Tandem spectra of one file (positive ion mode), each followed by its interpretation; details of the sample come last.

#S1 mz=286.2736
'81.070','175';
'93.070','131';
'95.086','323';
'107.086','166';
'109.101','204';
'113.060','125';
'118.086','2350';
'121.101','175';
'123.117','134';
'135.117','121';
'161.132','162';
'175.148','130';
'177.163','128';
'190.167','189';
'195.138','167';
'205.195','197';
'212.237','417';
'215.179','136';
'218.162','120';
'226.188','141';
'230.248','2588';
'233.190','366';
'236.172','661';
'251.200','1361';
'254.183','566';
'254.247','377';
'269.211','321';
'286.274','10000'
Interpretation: Ion formula C17H36NO2+; adduct and structure open. Estimated probability 0.95. tR 9.8 min.
Peak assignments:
- 286.274 precursor
- 230.248 C14H32NO+ (loss of C3H4O)
- 212.237 C14H30N+ (loss of C3H6O2)
- 205.195 C15H25+ (loss of C2H11NO2)
- 135.117 C10H15+
- 123.117 C9H15+
- 121.101 C9H13+
- 118.086 C5H12NO2+
- 113.060 C6H9O2+
- 109.101 C8H13+
- 107.086 C8H11+
- 95.086 C7H11+
- 93.070 C7H9+
- 81.070 C6H9+

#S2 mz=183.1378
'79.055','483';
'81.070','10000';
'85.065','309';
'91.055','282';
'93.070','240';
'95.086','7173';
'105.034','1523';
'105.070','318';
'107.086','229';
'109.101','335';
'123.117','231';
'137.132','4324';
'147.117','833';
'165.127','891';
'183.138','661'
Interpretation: Ion formula C11H19O2+; adduct and structure open. Estimated probability 1.00. tR 9.6 min.
Peak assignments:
- 183.138 precursor
- 165.127 C11H17O+ (loss of H2O)
- 147.117 C11H15+ (loss of 2 H2O)
- 137.132 C10H17+ (loss of CH2O2)
- 95.086 C7H11+ (loss of C4H8O2)
- 81.070 C6H9+
- 79.055 C6H7+

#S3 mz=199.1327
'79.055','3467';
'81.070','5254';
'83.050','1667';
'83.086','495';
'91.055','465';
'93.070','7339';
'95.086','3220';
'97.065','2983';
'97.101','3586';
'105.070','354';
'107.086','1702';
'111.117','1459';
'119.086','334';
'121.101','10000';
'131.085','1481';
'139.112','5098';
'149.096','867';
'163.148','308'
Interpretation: Ion formula C11H19O3+; adduct and structure open. Estimated probability 1.00. tR 9.8 min.
Peak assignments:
- 149.096 C10H13O+ (loss of CH6O2)
- 139.112 C9H15O+ (loss of C2H4O2)
- 131.085 C10H11+ (loss of CH8O3)
- 121.101 C9H13+ (loss of C2H6O3)
- 111.117 C8H15+ (loss of C3H4O3)
- 107.086 C8H11+ (loss of C3H8O3)
- 97.101 C7H13+
- 97.065 C6H9O+
- 95.086 C7H11+
- 93.070 C7H9+
- 91.055 C7H7+
- 83.086 C6H11+
- 83.050 C5H7O+
- 81.070 C6H9+
- 79.055 C6H7+

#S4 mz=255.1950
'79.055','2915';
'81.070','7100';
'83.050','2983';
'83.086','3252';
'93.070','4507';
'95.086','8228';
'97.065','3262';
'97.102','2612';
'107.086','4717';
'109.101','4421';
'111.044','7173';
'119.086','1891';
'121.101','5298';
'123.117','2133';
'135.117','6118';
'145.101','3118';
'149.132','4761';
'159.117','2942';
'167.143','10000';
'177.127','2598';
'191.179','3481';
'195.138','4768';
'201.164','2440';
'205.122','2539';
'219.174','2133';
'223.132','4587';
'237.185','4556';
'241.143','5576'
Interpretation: Ion formula C15H27O3+; adduct and structure open. Estimated probability 0.99. tR 9.7 min.
Peak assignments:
- 237.185 C15H25O2+ (loss of H2O)
- 219.174 C15H23O+ (loss of 2 H2O)
- 201.164 C15H21+ (loss of 3 H2O)
- 195.138 C12H19O2+ (loss of C3H8O)
- 191.179 C14H23+ (loss of CH2O2 + H2O)
- 177.127 C12H17O+ (loss of C3H10O2)
- 167.143 C11H19O+ (loss of C4H8O2)
- 159.117 C12H15+ (loss of C3H12O3)
- 149.132 C11H17+
- 135.117 C10H15+
- 123.117 C9H15+
- 121.101 C9H13+
- 119.086 C9H11+
- 111.044 C6H7O2+
- 109.101 C8H13+
- 107.086 C8H11+
- 97.102 C7H13+
- 97.065 C6H9O+
- 95.086 C7H11+
- 93.070 C7H9+
- 83.086 C6H11+
- 83.050 C5H7O+
- 81.070 C6H9+
- 79.055 C6H7+

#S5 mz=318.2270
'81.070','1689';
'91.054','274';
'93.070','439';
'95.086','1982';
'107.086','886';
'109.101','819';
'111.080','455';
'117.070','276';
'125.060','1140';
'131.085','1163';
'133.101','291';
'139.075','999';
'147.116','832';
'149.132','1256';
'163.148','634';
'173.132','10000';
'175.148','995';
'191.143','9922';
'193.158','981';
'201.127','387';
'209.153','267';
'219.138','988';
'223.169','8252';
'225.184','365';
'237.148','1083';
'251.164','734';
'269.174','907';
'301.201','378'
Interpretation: C16H32NO5+; most likely C16H28O5 as [M+NH4]+. No structure assigned. Estimated probability 0.99. tR 9.7 min.
Peak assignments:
- 219.138 C14H19O2+ (loss of C2H13NO3)
- 193.158 C13H21O+
- 191.143 C13H19O+
- 175.148 C13H19+
- 173.132 C13H17+
- 163.148 C12H19+
- 149.132 C11H17+
- 147.116 C11H15+
- 139.075 C8H11O2+
- 131.085 C10H11+
- 125.060 C7H9O2+
- 111.080 C7H11O+
- 109.101 C8H13+
- 107.086 C8H11+
- 95.086 C7H11+
- 93.070 C7H9+
- 81.070 C6H9+

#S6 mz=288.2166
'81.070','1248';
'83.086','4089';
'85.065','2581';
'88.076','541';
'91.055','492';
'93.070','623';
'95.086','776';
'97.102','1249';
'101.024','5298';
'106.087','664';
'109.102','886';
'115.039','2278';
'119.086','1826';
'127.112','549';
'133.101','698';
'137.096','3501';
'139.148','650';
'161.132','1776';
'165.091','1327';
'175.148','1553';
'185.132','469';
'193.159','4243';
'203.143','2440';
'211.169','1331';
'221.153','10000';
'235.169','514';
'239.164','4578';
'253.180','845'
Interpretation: C15H30NO4+; most likely C15H26O4 as [M+NH4]+. No structure assigned. Estimated probability 0.97. tR 9.5 min.
Peak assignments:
- 253.180 C15H25O3+ (loss of H2O + NH3)
- 239.164 C14H23O3+ (loss of CH7NO)
- 235.169 C15H23O2+ (loss of 2 H2O + NH3)
- 221.153 C14H21O2+ (loss of CH9NO2)
- 211.169 C13H23O2+ (loss of C2H7NO2)
- 203.143 C14H19O+ (loss of CH11NO3)
- 193.159 C13H21O+ (loss of C2H9NO3)
- 185.132 C14H17+
- 175.148 C13H19+
- 161.132 C12H17+
- 139.148 C10H19+
- 137.096 C9H13O+
- 127.112 C8H15O+
- 119.086 C9H11+
- 115.039 C5H7O3+
- 109.102 C8H13+
- 101.024 C4H5O3+
- 97.102 C7H13+
- 95.086 C7H11+
- 93.070 C7H9+
- 91.055 C7H7+
- 85.065 C5H9O+
- 83.086 C6H11+
- 81.070 C6H9+

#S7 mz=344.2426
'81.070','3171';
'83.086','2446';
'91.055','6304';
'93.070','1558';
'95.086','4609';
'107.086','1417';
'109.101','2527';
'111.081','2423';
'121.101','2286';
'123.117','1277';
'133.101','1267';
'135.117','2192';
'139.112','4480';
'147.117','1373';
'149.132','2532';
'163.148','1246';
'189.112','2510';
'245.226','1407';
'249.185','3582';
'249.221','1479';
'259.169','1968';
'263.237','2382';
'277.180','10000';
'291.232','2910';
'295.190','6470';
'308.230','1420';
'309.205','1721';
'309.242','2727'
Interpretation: C18H34NO5+; most likely C18H30O5 as [M+NH4]+. No structure assigned. Estimated probability 0.98. tR 9.8 min.
Peak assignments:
- 277.180 C17H25O3+ (loss of CH9NO2)
- 259.169 C17H23O2+ (loss of CH11NO3)
- 249.221 C17H29O+ (loss of CH5NO4)
- 249.185 C16H25O2+ (loss of C2H9NO3)
- 189.112 C9H17O4+
- 163.148 C12H19+
- 149.132 C11H17+
- 147.117 C11H15+
- 139.112 C9H15O+
- 135.117 C10H15+
- 123.117 C9H15+
- 121.101 C9H13+
- 111.081 C7H11O+
- 109.101 C8H13+
- 107.086 C8H11+
- 95.086 C7H11+
- 93.070 C7H9+
- 91.055 C7H7+
- 83.086 C6H11+
- 81.070 C6H9+

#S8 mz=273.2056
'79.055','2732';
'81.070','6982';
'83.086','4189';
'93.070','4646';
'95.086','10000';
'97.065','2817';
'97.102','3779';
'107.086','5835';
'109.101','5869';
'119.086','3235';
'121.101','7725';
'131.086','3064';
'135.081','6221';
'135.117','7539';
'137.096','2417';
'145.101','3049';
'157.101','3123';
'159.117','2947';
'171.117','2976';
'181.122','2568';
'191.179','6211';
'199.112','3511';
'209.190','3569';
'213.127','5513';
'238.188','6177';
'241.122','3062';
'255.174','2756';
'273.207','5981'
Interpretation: C15H29O4+; most likely C15H28O4 as [M+H]+. No structure assigned. Estimated probability 0.95. tR 9.7 min.
Structure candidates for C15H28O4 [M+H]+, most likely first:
- 41% Pentadecanedioic acid, O=C(O)CCCCCCCCCCCCCC(=O)O
- 59% not listed
Peak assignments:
- 273.207 precursor
- 209.190 C14H25O+ (loss of CH2O2 + H2O)
- 191.179 C14H23+ (loss of CH6O4)
- 171.117 C13H15+
- 159.117 C12H15+
- 157.101 C12H13+
- 145.101 C11H13+
- 137.096 C9H13O+
- 135.117 C10H15+
- 135.081 C9H11O+
- 131.086 C10H11+
- 121.101 C9H13+
- 119.086 C9H11+
- 109.101 C8H13+
- 107.086 C8H11+
- 97.102 C7H13+
- 97.065 C6H9O+
- 95.086 C7H11+
- 93.070 C7H9+
- 83.086 C6H11+
- 81.070 C6H9+
- 79.055 C6H7+

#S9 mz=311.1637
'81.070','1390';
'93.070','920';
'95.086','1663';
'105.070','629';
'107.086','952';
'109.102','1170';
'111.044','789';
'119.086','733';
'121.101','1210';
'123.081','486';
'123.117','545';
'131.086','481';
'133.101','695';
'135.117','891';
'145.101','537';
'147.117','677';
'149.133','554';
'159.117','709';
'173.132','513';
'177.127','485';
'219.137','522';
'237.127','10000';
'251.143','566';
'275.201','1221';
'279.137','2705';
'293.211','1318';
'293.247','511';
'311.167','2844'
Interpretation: Ion formula C20H23O3+; adduct and structure open. Estimated probability 1.00. tR 9.6 min.
Peak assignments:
- 311.167 precursor
- 251.143 C18H19O+ (loss of C2H4O2)
- 237.127 C17H17O+ (loss of C3H6O2)
- 177.127 C12H17O+
- 173.132 C13H17+
- 159.117 C12H15+
- 149.133 C11H17+
- 147.117 C11H15+
- 145.101 C11H13+
- 135.117 C10H15+
- 131.086 C10H11+
- 123.117 C9H15+
- 123.081 C8H11O+
- 121.101 C9H13+
- 119.086 C9H11+
- 111.044 C6H7O2+
- 109.102 C8H13+
- 107.086 C8H11+
- 105.070 C8H9+
- 95.086 C7H11+
- 93.070 C7H9+
- 81.070 C6H9+

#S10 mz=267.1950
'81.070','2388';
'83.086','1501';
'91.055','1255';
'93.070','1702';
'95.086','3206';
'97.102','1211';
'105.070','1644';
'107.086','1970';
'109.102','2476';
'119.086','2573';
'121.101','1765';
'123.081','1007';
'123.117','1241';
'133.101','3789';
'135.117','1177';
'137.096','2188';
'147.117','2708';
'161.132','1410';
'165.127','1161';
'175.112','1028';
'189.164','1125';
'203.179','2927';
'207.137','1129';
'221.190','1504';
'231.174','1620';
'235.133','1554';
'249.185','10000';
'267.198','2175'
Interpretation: Ion formula C16H27O3+; adduct and structure open. Estimated probability 0.99. tR 9.6 min.
Peak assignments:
- 267.198 precursor
- 249.185 C16H25O2+ (loss of H2O)
- 231.174 C16H23O+ (loss of 2 H2O)
- 221.190 C15H25O+ (loss of CH2O2)
- 203.179 C15H23+ (loss of CH2O2 + H2O)
- 189.164 C14H21+ (loss of C2H6O3)
- 165.127 C11H17O+
- 161.132 C12H17+
- 147.117 C11H15+
- 137.096 C9H13O+
- 135.117 C10H15+
- 123.117 C9H15+
- 123.081 C8H11O+
- 121.101 C9H13+
- 119.086 C9H11+
- 109.102 C8H13+
- 107.086 C8H11+
- 105.070 C8H9+
- 97.102 C7H13+
- 95.086 C7H11+
- 93.070 C7H9+
- 91.055 C7H7+
- 83.086 C6H11+
- 81.070 C6H9+

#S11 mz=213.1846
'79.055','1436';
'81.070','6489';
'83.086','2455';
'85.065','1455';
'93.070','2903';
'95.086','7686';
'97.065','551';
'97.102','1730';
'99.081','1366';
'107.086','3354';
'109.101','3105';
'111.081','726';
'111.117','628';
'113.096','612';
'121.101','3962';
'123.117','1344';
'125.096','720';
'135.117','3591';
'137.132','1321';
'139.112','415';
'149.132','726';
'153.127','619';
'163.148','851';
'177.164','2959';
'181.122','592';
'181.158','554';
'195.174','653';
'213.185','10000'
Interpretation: C13H25O2+; most likely C13H24O2 as [M+H]+. No structure assigned. Estimated probability 0.91. tR 9.6 min.
Peak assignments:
- 213.185 precursor
- 195.174 C13H23O+ (loss of H2O)
- 181.158 C12H21O+ (loss of CH4O)
- 177.164 C13H21+ (loss of 2 H2O)
- 163.148 C12H19+ (loss of CH6O2)
- 153.127 C10H17O+ (loss of C3H8O)
- 149.132 C11H17+ (loss of C2H8O2)
- 139.112 C9H15O+ (loss of C4H10O)
- 137.132 C10H17+ (loss of C3H8O2)
- 135.117 C10H15+ (loss of C3H10O2)
- 125.096 C8H13O+ (loss of C5H12O)
- 123.117 C9H15+ (loss of C4H10O2)
- 113.096 C7H13O+
- 111.117 C8H15+
- 111.081 C7H11O+
- 109.101 C8H13+
- 107.086 C8H11+
- 99.081 C6H11O+
- 97.102 C7H13+
- 97.065 C6H9O+
- 95.086 C7H11+
- 93.070 C7H9+
- 85.065 C5H9O+
- 83.086 C6H11+
- 81.070 C6H9+
- 79.055 C6H7+

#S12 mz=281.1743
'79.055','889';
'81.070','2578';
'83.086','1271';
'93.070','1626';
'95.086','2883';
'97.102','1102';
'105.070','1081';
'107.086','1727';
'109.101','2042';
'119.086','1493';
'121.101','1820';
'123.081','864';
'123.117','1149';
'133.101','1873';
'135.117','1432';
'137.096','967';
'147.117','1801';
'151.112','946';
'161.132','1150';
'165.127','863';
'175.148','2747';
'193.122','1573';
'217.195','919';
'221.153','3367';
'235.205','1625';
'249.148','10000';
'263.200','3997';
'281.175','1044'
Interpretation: Ion formula C16H25O4+; adduct and structure open. May be an in-source fragment. Estimated probability 1.00. tR 9.8 min.
Peak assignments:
- 281.175 precursor
- 249.148 C15H21O3+ (loss of CH4O)
- 221.153 C14H21O2+ (loss of C2H4O2)
- 193.122 C12H17O2+ (loss of C4H8O2)
- 175.148 C13H19+
- 165.127 C11H17O+
- 161.132 C12H17+
- 151.112 C10H15O+
- 147.117 C11H15+
- 137.096 C9H13O+
- 135.117 C10H15+
- 123.117 C9H15+
- 123.081 C8H11O+
- 121.101 C9H13+
- 119.086 C9H11+
- 109.101 C8H13+
- 107.086 C8H11+
- 105.070 C8H9+
- 97.102 C7H13+
- 95.086 C7H11+
- 93.070 C7H9+
- 83.086 C6H11+
- 81.070 C6H9+
- 79.055 C6H7+

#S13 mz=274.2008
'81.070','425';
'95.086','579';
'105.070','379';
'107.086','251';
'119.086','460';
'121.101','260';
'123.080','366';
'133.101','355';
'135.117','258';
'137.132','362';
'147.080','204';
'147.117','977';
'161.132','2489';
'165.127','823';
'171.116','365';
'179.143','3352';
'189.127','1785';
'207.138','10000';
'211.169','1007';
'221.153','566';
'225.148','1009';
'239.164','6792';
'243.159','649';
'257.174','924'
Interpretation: C14H28NO4+; most likely C14H24O4 as [M+NH4]+. No structure assigned. Estimated probability 0.98. tR 9.5 min.
Peak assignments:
- 225.148 C13H21O3+ (loss of CH7NO)
- 221.153 C14H21O2+ (loss of 2 H2O + NH3)
- 211.169 C13H23O2+ (loss of CH5NO2)
- 207.138 C13H19O2+ (loss of CH9NO2)
- 189.127 C13H17O+ (loss of CH11NO3)
- 179.143 C12H19O+ (loss of C2H9NO3)
- 165.127 C11H17O+
- 161.132 C12H17+
- 147.117 C11H15+
- 119.086 C9H11+
- 95.086 C7H11+
- 81.070 C6H9+

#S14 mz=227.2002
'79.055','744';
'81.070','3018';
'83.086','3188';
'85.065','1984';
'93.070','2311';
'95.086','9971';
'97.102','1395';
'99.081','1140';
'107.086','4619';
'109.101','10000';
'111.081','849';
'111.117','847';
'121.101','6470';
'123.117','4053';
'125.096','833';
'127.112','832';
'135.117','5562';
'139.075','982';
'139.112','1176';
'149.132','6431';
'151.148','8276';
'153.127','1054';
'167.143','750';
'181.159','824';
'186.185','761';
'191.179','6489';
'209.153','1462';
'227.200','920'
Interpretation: C14H27O2+; most likely C14H26O2 as [M+H]+. No structure assigned. Estimated probability 0.96. tR 9.7 min.
Peak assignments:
- 227.200 precursor
- 191.179 C14H23+ (loss of 2 H2O)
- 181.159 C12H21O+ (loss of C2H6O)
- 167.143 C11H19O+ (loss of C3H8O)
- 153.127 C10H17O+ (loss of C4H10O)
- 151.148 C11H19+ (loss of C3H8O2)
- 149.132 C11H17+ (loss of C3H10O2)
- 139.112 C9H15O+ (loss of C5H12O)
- 127.112 C8H15O+
- 125.096 C8H13O+
- 123.117 C9H15+
- 121.101 C9H13+
- 111.117 C8H15+
- 111.081 C7H11O+
- 109.101 C8H13+
- 107.086 C8H11+
- 99.081 C6H11O+
- 97.102 C7H13+
- 95.086 C7H11+
- 93.070 C7H9+
- 85.065 C5H9O+
- 83.086 C6H11+
- 81.070 C6H9+
- 79.055 C6H7+

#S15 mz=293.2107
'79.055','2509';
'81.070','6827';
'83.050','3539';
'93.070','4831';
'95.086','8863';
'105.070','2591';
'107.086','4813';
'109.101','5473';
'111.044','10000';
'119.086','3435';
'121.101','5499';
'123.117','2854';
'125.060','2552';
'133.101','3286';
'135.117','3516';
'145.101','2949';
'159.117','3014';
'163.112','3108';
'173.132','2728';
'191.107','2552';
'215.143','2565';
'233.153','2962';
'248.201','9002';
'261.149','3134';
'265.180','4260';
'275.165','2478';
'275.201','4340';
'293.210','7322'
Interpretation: Ion formula C18H29O3+; adduct and structure open. Estimated probability 1.00. tR 9.7 min.
Peak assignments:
- 293.210 precursor
- 275.201 C18H27O2+ (loss of H2O)
- 265.180 C16H25O3+ (loss of C2H4)
- 215.143 C15H19O+ (loss of C3H10O2)
- 191.107 C12H15O2+
- 173.132 C13H17+
- 163.112 C11H15O+
- 159.117 C12H15+
- 145.101 C11H13+
- 135.117 C10H15+
- 125.060 C7H9O2+
- 123.117 C9H15+
- 121.101 C9H13+
- 119.086 C9H11+
- 111.044 C6H7O2+
- 109.101 C8H13+
- 107.086 C8H11+
- 105.070 C8H9+
- 95.086 C7H11+
- 93.070 C7H9+
- 83.050 C5H7O+
- 81.070 C6H9+
- 79.055 C6H7+

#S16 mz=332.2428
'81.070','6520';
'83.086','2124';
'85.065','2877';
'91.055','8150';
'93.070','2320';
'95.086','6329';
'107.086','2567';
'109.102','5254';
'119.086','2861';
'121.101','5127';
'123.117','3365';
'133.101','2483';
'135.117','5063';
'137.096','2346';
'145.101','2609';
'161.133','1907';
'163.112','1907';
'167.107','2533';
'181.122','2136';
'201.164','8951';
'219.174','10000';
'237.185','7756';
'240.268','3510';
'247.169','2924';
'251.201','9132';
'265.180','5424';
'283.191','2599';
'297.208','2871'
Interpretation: Ion formula C17H34NO5+; adduct and structure open. Estimated probability 1.00. tR 9.5 min.
Peak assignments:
- 283.191 C16H27O4+ (loss of CH7NO)
- 265.180 C16H25O3+ (loss of CH9NO2)
- 251.201 C16H27O2+ (loss of CH7NO3)
- 247.169 C16H23O2+ (loss of CH11NO3)
- 237.185 C15H25O2+ (loss of C2H9NO3)
- 219.174 C15H23O+
- 201.164 C15H21+
- 181.122 C11H17O2+
- 167.107 C10H15O2+
- 163.112 C11H15O+
- 161.133 C12H17+
- 145.101 C11H13+
- 137.096 C9H13O+
- 135.117 C10H15+
- 123.117 C9H15+
- 121.101 C9H13+
- 119.086 C9H11+
- 109.102 C8H13+
- 107.086 C8H11+
- 95.086 C7H11+
- 93.070 C7H9+
- 91.055 C7H7+
- 85.065 C5H9O+
- 83.086 C6H11+
- 81.070 C6H9+

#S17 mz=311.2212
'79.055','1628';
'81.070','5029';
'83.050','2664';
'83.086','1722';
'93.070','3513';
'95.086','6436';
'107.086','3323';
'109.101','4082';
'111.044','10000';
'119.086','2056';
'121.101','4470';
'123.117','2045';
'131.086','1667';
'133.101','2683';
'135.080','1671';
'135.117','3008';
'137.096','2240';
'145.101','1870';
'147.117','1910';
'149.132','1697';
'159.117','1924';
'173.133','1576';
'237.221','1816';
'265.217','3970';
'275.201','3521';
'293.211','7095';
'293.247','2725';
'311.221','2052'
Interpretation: Ion formula C18H31O4+; adduct and structure open. Estimated probability 1.00. tR 9.7 min.
Peak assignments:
- 311.221 precursor
- 293.211 C18H29O3+ (loss of H2O)
- 275.201 C18H27O2+ (loss of 2 H2O)
- 265.217 C17H29O2+ (loss of CH2O2)
- 237.221 C16H29O+ (loss of C2H2O3)
- 159.117 C12H15+
- 149.132 C11H17+
- 147.117 C11H15+
- 145.101 C11H13+
- 137.096 C9H13O+
- 135.117 C10H15+
- 135.080 C9H11O+
- 131.086 C10H11+
- 123.117 C9H15+
- 121.101 C9H13+
- 119.086 C9H11+
- 111.044 C6H7O2+
- 109.101 C8H13+
- 107.086 C8H11+
- 95.086 C7H11+
- 93.070 C7H9+
- 83.086 C6H11+
- 83.050 C5H7O+
- 81.070 C6H9+
- 79.055 C6H7+

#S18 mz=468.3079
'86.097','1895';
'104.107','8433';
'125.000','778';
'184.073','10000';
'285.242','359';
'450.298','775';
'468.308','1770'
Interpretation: lysophosphatidylcholine; LPC 14:0; C22H46NO7P; [M+H]+. The spectrum gives chain length, not branching or attachment site. tR 9.7 min.
Peak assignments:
- 468.308 precursor
- 184.073 C5H15NO4P+
- 125.000 C2H6O4P+
- 104.107 C5H14NO+
- 86.097 C5H12N+

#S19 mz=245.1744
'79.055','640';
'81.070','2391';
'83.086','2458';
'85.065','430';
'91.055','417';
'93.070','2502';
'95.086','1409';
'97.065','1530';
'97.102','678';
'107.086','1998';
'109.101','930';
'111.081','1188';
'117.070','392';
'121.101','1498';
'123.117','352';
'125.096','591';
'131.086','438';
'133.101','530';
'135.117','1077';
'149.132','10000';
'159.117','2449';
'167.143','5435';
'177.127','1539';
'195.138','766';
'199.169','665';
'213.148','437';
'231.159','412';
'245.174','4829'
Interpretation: C13H25O4+; most likely C13H24O4 as [M+H]+. No structure assigned. Estimated probability 0.98. tR 9.5 min.
Structure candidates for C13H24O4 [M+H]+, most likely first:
- 8% 12-methoxy-12-oxododecanoic acid, COC(=O)CCCCCCCCCCC(=O)O
- 3% Brassylic acid, O=C(O)CCCCCCCCCCCC(=O)O
- 89% not listed
Peak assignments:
- 245.174 precursor
- 231.159 C12H23O4+ (loss of CH2)
- 213.148 C12H21O3+ (loss of CH4O)
- 199.169 C12H23O2+ (loss of CH2O2)
- 195.138 C12H19O2+ (loss of CH6O2)
- 177.127 C12H17O+ (loss of CH8O3)
- 167.143 C11H19O+ (loss of C2H6O3)
- 159.117 C12H15+ (loss of CH10O4)
- 149.132 C11H17+ (loss of C2H8O4)
- 135.117 C10H15+
- 131.086 C10H11+
- 125.096 C8H13O+
- 121.101 C9H13+
- 111.081 C7H11O+
- 109.101 C8H13+
- 107.086 C8H11+
- 97.102 C7H13+
- 97.065 C6H9O+
- 95.086 C7H11+
- 93.070 C7H9+
- 91.055 C7H7+
- 85.065 C5H9O+
- 83.086 C6H11+
- 81.070 C6H9+
- 79.055 C6H7+

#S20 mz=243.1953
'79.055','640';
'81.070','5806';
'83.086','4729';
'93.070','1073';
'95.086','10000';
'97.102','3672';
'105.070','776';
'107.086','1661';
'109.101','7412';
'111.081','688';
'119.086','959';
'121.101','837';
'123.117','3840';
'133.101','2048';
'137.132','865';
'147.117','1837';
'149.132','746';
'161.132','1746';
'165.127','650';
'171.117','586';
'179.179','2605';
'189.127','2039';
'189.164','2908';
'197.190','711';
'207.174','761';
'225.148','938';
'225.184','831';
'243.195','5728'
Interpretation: Level 3: related to the [M+H-H2O]+ ion of Brassylic acid, O=C(O)CCCCCCCCCCCC(=O)O, with +CH4 (+16.0313 Da). That gives C14H27O3+. The link is tentative. tR 9.6 min.
Peak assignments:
- 243.195 precursor
- 207.174 C14H23O+ (loss of 2 H2O)
- 197.190 C13H25O+ (loss of CH2O2)
- 189.164 C14H21+ (loss of 3 H2O)
- 179.179 C13H23+ (loss of CH2O2 + H2O)
- 161.132 C12H17+ (loss of C2H10O3)
- 149.132 C11H17+ (loss of C3H10O3)
- 147.117 C11H15+ (loss of C3H12O3)
- 137.132 C10H17+
- 123.117 C9H15+
- 121.101 C9H13+
- 119.086 C9H11+
- 111.081 C7H11O+
- 109.101 C8H13+
- 107.086 C8H11+
- 105.070 C8H9+
- 97.102 C7H13+
- 95.086 C7H11+
- 93.070 C7H9+
- 83.086 C6H11+
- 81.070 C6H9+
- 79.055 C6H7+

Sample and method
Source given for the study: environmental samples
Instrument: Q Exactive
Preparation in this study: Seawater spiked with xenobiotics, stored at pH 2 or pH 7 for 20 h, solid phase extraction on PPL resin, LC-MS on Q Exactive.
Time: 20 h
Storage ph: 2
Dose: 0 ng
Setting: coastal seawater pier
Material: seawater extracted on PPL resin
Treatment: xenobiotic mix spike
Study: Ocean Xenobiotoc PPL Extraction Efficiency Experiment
